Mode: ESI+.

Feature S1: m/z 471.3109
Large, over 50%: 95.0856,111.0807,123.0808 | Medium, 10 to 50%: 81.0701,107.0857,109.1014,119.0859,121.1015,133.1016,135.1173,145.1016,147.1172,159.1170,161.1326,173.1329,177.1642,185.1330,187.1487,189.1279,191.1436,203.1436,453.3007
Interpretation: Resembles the [M+H]+ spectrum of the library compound (CC1(C(=O)O)CCC2(C)CCC3(C)C(=C2C1)CC(=O)C1C2(C)CCC(=O)C(C)(C)C2CCC13C, m/z 469.3312); the precursor differs by +O -CH2. That gives C29H42O5 ([M+H]+). The scaffold is a hypothesis. It comes off at 4.6 min.
Peaks:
453.3007: C29H41O4+ (loss of H2O)
191.1436: C13H19O+
189.1279: C13H17O+
187.1487: C14H19+
177.1642: C13H21+
173.1329: C13H17+
161.1326: C12H17+
159.1170: C12H15+
147.1172: C11H15+
145.1016: C11H13+
135.1173: C10H15+
133.1016: C10H13+
123.0808: C8H11O+
119.0859: C9H11+
111.0807: C7H11O+
109.1014: C8H13+
107.0857: C8H11+
95.0856: C7H11+
81.0701: C6H9+

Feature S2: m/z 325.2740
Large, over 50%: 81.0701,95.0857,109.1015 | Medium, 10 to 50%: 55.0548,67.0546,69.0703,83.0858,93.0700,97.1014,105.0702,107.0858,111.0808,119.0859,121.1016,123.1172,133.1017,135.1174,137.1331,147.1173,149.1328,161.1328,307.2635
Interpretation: The ion is C20H37O3+. Confidence 1.00. It comes off at 4.5 min.
Peaks:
307.2635: C20H35O2+ (loss of H2O)
161.1328: C12H17+
149.1328: C11H17+
147.1173: C11H15+
137.1331: C10H17+
135.1174: C10H15+
133.1017: C10H13+
123.1172: C9H15+
119.0859: C9H11+
111.0808: C7H11O+
109.1015: C8H13+
107.0858: C8H11+
105.0702: C8H9+
97.1014: C7H13+
95.0857: C7H11+
93.0700: C7H9+
83.0858: C6H11+
81.0701: C6H9+
69.0703: C5H9+
67.0546: C5H7+
55.0548: C4H7+

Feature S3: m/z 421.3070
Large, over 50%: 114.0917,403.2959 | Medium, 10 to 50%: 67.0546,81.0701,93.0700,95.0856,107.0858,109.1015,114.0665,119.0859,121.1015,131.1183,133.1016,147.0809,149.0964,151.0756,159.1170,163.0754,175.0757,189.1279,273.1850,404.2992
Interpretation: Best ion formula, uncertain: C24H41N2O4+. Confidence 0.59. It comes off at 4.6 min.
Peaks:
403.2959: C24H39N2O3+ (loss of H2O)
273.1850: C18H25O2+
189.1279: C13H17O+
175.0757: C11H11O2+
163.0754: C10H11O2+
159.1170: C12H15+
151.0756: C9H11O2+
149.0964: C10H13O+
147.0809: C10H11O+
133.1016: C10H13+
131.1183: C6H15N2O+
119.0859: C9H11+
114.0917: C6H12NO+
109.1015: C8H13+
107.0858: C8H11+
95.0856: C7H11+
93.0700: C7H9+
81.0701: C6H9+
67.0546: C5H7+

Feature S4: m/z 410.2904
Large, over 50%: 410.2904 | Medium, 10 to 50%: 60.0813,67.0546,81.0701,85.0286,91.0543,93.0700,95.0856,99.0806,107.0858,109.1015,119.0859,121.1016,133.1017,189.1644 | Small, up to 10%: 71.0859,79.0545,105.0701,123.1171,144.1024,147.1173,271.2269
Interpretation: Level 3: CAR 16:3;O | C23H39NO5 | [M+H]+. Only the carbons, unsaturation and extra oxygens of the chain are known. It comes off at 4.5 min.
Peaks:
410.2904: C23H40NO5+ precursor
271.2269: C16H31O3+
189.1644: C14H21+
147.1173: C11H15+
144.1024: C7H14NO2+
133.1017: C10H13+
123.1171: C9H15+
119.0859: C9H11+
109.1015: C8H13+
107.0858: C8H11+
105.0701: C8H9+
99.0806: C6H11O+
95.0856: C7H11+
93.0700: C7H9+
91.0543: C7H7+
85.0286: C4H5O2+
81.0701: C6H9+
79.0545: C6H7+
71.0859: C5H11+
67.0546: C5H7+
60.0813: C3H10N+

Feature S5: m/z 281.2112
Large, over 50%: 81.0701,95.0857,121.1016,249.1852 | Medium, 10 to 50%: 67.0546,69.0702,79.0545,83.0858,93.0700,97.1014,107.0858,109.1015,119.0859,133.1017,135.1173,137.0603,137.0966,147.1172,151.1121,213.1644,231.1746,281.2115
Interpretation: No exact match. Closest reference: FA 18:3;O ([M+H]+ 295.2268), shifted by -14.0157 (-CH2). Likely C17H28O3, observed as [M+H]+. The formula is firmer than the structure. It comes off at 4.5 min.
Peaks:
281.2115: C17H29O3+ precursor
151.1121: C10H15O+
147.1172: C11H15+
137.0966: C9H13O+
135.1173: C10H15+
133.1017: C10H13+
119.0859: C9H11+
109.1015: C8H13+
107.0858: C8H11+
97.1014: C7H13+
95.0857: C7H11+
93.0700: C7H9+
83.0858: C6H11+
81.0701: C6H9+
79.0545: C6H7+
69.0702: C5H9+
67.0546: C5H7+

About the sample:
Sample origin: Mus musculus
Acquired on: Q-Exactive
Sample: material: feces
Data set: assorted dataset
Tags: hypoxia atherosclerosis sleep apnea
MassIVE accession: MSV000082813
